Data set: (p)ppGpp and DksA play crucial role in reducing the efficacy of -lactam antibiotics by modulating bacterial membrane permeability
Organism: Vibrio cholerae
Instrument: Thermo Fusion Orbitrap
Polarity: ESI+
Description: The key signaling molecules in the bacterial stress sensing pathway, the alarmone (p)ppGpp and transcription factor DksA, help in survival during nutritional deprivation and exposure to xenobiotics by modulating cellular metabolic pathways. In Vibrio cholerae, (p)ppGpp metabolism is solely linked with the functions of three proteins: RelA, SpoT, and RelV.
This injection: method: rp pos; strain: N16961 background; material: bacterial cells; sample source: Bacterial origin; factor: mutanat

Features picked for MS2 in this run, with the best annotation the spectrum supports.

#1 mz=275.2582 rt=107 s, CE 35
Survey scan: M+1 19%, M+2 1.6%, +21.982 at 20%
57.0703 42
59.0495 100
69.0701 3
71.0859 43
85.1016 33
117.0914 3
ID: Fragment formulas: 85.1016 C6H13+, 71.0859 C5H11+, 59.0495 C3H7O+, 57.0703 C4H9+. Ion C16H35O3+, likely [M+H]+ of C16H34O3; structure open. Confidence 0.99.
Structure candidates for C16H34O3 [M+H]+, most likely first: 0.11 1-(1-decoxypropan-2-yloxy)propan-2-ol, CCCCCCCCCCOCC(C)OCC(C)O; 0.08 CC(C)CCCC(C)CCOCC(C)OCC(C)O (in silico); 0.81 not listed

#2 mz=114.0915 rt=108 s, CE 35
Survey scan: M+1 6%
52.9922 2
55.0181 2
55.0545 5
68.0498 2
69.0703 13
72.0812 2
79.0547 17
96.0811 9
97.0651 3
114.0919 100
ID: Composition C6H12NO+; not identified further. Confidence 1.00.

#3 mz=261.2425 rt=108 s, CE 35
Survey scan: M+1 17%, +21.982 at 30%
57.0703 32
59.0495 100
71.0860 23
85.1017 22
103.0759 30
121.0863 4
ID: Ion C15H33O3+, likely [M+H]+ of C15H32O3; structure open. Class: Organooxygen compounds. Confidence 0.97.
Structure candidates for C15H32O3 [M+H]+, most likely first: 0.45 1-[2-(2-methoxyethoxy)ethoxy]decane, CCCCCCCCCCOCCOCCOC; 0.55 not listed

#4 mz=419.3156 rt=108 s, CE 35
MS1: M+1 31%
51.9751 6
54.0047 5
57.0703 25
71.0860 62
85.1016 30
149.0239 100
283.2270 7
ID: Assigned ions: 149.0239 C8H5O3+, 71.0860 C5H11+. C26H43O4+ fits the precursor and fragments; [M+H]+ of C26H42O4. Structure not assigned.

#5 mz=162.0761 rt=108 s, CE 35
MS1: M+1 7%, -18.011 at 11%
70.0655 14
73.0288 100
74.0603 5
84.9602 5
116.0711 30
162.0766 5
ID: Composition C6H12NO4+; not identified further. Confidence 0.99.

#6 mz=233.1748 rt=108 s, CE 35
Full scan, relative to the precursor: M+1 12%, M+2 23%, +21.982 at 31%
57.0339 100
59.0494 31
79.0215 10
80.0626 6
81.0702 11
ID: Composition C12H25O4+; not identified further. Confidence 0.98.
Structure candidates, most likely first: 0.05 C=CCOCC(C)OCC(C)OCC(C)O as [M+H]+; 0.05 Tetrapropylene glycol, CC(O)COC(C)COC(C)COC(C)CO as [M+H-H2O]+; 0.90 not listed

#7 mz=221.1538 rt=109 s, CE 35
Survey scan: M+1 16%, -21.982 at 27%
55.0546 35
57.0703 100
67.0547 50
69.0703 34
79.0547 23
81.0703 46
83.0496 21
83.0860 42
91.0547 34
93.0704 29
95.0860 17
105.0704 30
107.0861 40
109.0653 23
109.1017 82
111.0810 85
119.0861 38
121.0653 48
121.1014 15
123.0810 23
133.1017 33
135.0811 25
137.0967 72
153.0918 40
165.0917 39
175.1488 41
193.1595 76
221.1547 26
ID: Assigned ions: 193.1595 C13H21O+, 137.0967 C9H13O+, 111.0810 C7H11O+, 109.1017 C8H13+, 67.0547 C5H7+, 57.0703 C4H9+. Composition C14H21O2+; not identified further. Confidence 1.00.

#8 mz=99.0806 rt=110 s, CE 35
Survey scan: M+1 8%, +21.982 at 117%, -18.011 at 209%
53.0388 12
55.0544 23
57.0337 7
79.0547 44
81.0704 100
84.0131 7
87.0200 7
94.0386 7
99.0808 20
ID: Ion C6H11O+, likely [M+H]+ of C6H10O; structure open. Confidence 0.77.
Structure candidates for C6H10O [M+H]+, most likely first: 0.21 Cyclohexanone, O=C1CCCCC1; 0.08 3-methylcyclopentanone, CC1CCC(=O)C1; 0.07 4-hexen-3-one, CC=CC(=O)CC; 0.64 not listed

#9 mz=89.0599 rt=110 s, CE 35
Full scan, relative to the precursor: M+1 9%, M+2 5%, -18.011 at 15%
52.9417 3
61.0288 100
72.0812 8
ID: Composition C4H9O2+; not identified further. Confidence 0.96.
Structure candidates for C4H8O2 [M+H]+, most likely first: 0.36 Ethyl acetate, CCOC(C)=O; 0.06 Isopropyl formate, CC(C)OC=O; 0.58 not listed

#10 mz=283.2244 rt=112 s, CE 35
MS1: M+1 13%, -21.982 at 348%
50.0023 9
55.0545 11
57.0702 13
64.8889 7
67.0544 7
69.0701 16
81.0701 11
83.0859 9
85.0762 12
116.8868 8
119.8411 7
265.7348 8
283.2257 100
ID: Ion C15H32NaO3+, likely [M+Na]+ of C15H32O3; structure open. Class: Organooxygen compounds. This ion alone may not settle the call. Confidence 0.90.

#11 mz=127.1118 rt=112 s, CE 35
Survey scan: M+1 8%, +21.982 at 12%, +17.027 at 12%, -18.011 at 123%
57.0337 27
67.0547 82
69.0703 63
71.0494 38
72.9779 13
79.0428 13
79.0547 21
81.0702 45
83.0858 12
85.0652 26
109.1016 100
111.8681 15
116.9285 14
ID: Ion C8H15O+, likely [M+H]+ of C8H14O; structure open. Confidence 0.91.

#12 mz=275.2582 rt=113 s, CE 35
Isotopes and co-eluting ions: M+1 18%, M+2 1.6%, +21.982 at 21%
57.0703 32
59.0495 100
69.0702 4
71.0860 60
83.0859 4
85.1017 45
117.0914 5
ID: Ion C16H35O3+, likely [M+H]+ of C16H34O3; structure open. Confidence 0.99.
Structure candidates for C16H34O3 [M+H]+, most likely first: 0.11 1-(1-decoxypropan-2-yloxy)propan-2-ol, CCCCCCCCCCOCC(C)OCC(C)O; 0.08 CC(C)CCCC(C)CCOCC(C)OCC(C)O (in silico); 0.81 not listed

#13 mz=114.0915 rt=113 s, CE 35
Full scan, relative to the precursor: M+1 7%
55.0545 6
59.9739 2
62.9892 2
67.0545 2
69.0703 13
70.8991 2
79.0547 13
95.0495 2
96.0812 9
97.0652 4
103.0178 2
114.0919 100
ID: Composition C6H12NO+; not identified further. Confidence 1.00.

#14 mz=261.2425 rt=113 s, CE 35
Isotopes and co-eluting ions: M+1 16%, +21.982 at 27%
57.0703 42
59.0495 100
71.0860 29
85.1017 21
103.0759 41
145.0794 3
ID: Ion C15H33O3+, likely [M+H]+ of C15H32O3; structure open. Class: Organooxygen compounds. Confidence 0.97.
Structure candidates for C15H32O3 [M+H]+, most likely first: 0.45 1-[2-(2-methoxyethoxy)ethoxy]decane, CCCCCCCCCCOCCOCCOC; 0.55 not listed

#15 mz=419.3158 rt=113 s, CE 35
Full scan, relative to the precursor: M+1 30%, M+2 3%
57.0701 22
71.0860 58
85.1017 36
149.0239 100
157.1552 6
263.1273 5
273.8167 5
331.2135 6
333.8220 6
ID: Ion C26H43O4+; neutral C26H42O4, RDBE 6; structure open.

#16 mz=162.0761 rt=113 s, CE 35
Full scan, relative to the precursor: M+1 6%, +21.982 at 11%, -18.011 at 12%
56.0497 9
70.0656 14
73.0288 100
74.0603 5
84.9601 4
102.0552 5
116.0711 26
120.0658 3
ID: Composition C6H12NO4+; not identified further. Confidence 0.99.

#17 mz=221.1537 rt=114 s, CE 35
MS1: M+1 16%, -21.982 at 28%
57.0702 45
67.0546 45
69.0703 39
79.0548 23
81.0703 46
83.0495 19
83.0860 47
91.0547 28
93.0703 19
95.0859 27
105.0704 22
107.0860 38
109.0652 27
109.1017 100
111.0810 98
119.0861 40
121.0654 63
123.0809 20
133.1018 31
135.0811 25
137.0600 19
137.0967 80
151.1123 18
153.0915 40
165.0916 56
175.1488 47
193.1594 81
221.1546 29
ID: Composition C14H21O2+; not identified further. Confidence 1.00.

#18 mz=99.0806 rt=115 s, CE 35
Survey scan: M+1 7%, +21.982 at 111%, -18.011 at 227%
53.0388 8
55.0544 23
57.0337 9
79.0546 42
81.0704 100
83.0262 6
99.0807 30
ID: Ion C6H11O+, likely [M+H]+ of C6H10O; structure open. Confidence 0.78.
Structure candidates for C6H10O [M+H]+, most likely first: 0.21 Cyclohexanone, O=C1CCCCC1; 0.08 3-methylcyclopentanone, CC1CCC(=O)C1; 0.07 4-hexen-3-one, CC=CC(=O)CC; 0.64 not listed

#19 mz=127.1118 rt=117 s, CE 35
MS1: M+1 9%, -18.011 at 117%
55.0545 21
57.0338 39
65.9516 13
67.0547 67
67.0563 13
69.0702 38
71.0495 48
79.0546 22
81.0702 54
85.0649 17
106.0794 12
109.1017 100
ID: Fragment formulas: 109.1017 C8H13+, 81.0702 C6H9+, 71.0495 C4H7O+, 67.0547 C5H7+. Ion C8H15O+, likely [M+H]+ of C8H14O; structure open. Confidence 0.92.

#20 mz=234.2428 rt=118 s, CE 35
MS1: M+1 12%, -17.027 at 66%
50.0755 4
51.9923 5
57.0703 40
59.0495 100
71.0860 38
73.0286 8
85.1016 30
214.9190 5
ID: Main product ions: 59.0495 C3H7O+, 57.0703 C4H9+. Ion C13H32NO2+, likely [M+NH4]+ of C13H28O2; structure open. Class: Organooxygen compounds. Confidence 0.92.

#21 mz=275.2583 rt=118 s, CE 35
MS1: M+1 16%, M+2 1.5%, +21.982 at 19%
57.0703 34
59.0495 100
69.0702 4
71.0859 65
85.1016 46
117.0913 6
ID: Ion C16H35O3+, likely [M+H]+ of C16H34O3; structure open. Confidence 0.99.
Structure candidates for C16H34O3 [M+H]+, most likely first: 0.11 1-(1-decoxypropan-2-yloxy)propan-2-ol, CCCCCCCCCCOCC(C)OCC(C)O; 0.08 CC(C)CCCC(C)CCOCC(C)OCC(C)O (in silico); 0.81 not listed

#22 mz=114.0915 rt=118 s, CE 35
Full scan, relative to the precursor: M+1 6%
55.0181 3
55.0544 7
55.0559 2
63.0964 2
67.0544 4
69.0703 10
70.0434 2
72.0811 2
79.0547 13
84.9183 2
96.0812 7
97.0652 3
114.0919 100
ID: Composition C6H12NO+; not identified further. Confidence 1.00.
